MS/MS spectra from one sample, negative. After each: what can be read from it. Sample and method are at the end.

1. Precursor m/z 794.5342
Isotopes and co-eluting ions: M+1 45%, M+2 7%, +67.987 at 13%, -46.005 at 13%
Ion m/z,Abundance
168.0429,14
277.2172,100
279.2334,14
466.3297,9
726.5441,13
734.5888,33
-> Ion formula C42H78NNaO9P-; adduct and structure open. Likely class: Glycerophospholipids. This ion alone may not settle the call. RT = 702 s CE 30.
Fragment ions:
  277.2172 C18H29O2-
  279.2334 C18H31O2-

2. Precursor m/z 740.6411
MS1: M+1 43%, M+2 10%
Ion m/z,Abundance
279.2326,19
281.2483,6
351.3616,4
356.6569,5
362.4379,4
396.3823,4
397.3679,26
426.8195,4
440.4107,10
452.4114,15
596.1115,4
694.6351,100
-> Ion formula C44H86NO7-; adduct and structure open. Likely class: Sphingolipids. RT = 790 s CE 30.
Fragment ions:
  279.2326 C18H31O2-
  281.2483 C18H33O2-
  351.3616 C24H47O-
  396.3823 C25H50NO2-
  397.3679 C25H49O3-
  440.4107 C27H54NO3-
  452.4114 C28H54NO3-
  694.6351 C43H84NO5-

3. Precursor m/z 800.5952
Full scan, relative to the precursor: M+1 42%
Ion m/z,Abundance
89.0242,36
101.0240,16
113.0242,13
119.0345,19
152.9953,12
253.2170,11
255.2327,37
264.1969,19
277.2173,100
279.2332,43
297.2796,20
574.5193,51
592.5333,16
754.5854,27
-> C44H82NO11-; most likely C43H81NO9 as [M+HCOO]-. No structure assigned. Likely class: Sphingolipids. RT = 683 s CE 30.
Fragment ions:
  89.0242 C3H5O3-
  101.0240 C4H5O3-
  113.0242 C5H5O3-
  119.0345 C4H7O4-
  253.2170 C16H29O2-
  255.2327 C16H31O2-
  264.1969 C16H26NO2-
  277.2173 C18H29O2-
  279.2332 C18H31O2-
  297.2796 C19H37O2-
  574.5193 C37H68NO3-
  592.5333 C37H70NO4-
  754.5854 C43H80NO9-

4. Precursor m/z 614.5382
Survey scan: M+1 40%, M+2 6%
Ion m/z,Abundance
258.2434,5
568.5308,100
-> Ion formula C36H72NO6-; adduct and structure open. Likely class: Sphingolipids. RT = 706 s CE 30.
Fragment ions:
  258.2434 C15H32NO2-
  568.5308 C35H70NO4-

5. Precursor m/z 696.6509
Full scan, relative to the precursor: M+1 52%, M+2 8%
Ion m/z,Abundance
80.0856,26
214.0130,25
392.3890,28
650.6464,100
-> Ion formula C43H86NO5-; adduct and structure open. Likely class: Sphingolipids. RT = 823 s CE 30.
Fragment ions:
  392.3890 C26H50NO-
  650.6464 C42H84NO3-

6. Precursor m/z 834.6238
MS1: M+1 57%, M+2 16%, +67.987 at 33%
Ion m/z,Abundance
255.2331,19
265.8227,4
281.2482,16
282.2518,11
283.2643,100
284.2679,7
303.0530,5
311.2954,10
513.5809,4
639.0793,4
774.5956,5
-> Fragments are those of a phosphatidylcholine. Mass fits PC 18:0_18:0, C44H88NO8P, as [M+HCOO]-. RT = 824 s CE 30.
Fragment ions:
  255.2331 C16H31O2-
  281.2482 C18H33O2-
  283.2643 C18H35O2-
  311.2954 C20H39O2-

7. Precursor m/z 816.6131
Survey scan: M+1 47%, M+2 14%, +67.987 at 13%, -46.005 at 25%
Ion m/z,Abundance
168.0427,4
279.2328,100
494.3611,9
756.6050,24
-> Ion formula C45H87NO9P-; adduct and structure open. Likely class: Glycerophospholipids. RT = 776 s CE 30.
Fragment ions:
  168.0427 C4H11NO4P-
  279.2328 C18H31O2-
  494.3611 C25H53NO6P-

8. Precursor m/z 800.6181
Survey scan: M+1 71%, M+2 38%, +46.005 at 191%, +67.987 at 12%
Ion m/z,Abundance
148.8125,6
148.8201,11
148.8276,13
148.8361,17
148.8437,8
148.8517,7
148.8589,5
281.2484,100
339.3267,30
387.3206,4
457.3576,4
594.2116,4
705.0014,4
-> C45H87NO8P-; most likely C45H88NO8P as [M-H]-. No structure assigned. Likely class: Glycerophospholipids. RT = 792 s CE 30.
Fragment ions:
  281.2484 C18H33O2-
  339.3267 C22H43O2-

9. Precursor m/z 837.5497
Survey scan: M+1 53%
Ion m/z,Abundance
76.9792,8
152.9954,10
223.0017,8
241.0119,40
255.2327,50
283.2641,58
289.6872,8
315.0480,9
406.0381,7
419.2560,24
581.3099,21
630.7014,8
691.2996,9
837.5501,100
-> Head-group and chain ions give phosphatidylinositol: PI 16:0_18:0, C43H83O13P, [M-H]-. RT = 668 s CE 30.
Fragment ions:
  152.9954 C3H6O5P-
  223.0017 C6H8O7P-
  241.0119 C6H10O8P-
  255.2327 C16H31O2-
  283.2641 C18H35O2-
  315.0480 C9H16O10P-
  419.2560 C21H40O6P-
  581.3099 C27H50O11P-
  837.5501 C43H82O13P- precursor

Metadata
Species: Helicoverpa armigera
Acquired on: Thermo Fusion Tribrid Orbitrap
Preparation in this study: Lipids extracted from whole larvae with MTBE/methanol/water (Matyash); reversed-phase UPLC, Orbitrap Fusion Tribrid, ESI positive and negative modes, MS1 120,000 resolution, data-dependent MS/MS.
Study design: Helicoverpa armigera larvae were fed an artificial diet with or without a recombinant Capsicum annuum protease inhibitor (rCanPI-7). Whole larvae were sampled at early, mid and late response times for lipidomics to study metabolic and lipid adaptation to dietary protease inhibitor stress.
Medium: artificial diet
Time: early response (0.5-6 h)
Material: whole larvae
Method: negative mode
Treatment: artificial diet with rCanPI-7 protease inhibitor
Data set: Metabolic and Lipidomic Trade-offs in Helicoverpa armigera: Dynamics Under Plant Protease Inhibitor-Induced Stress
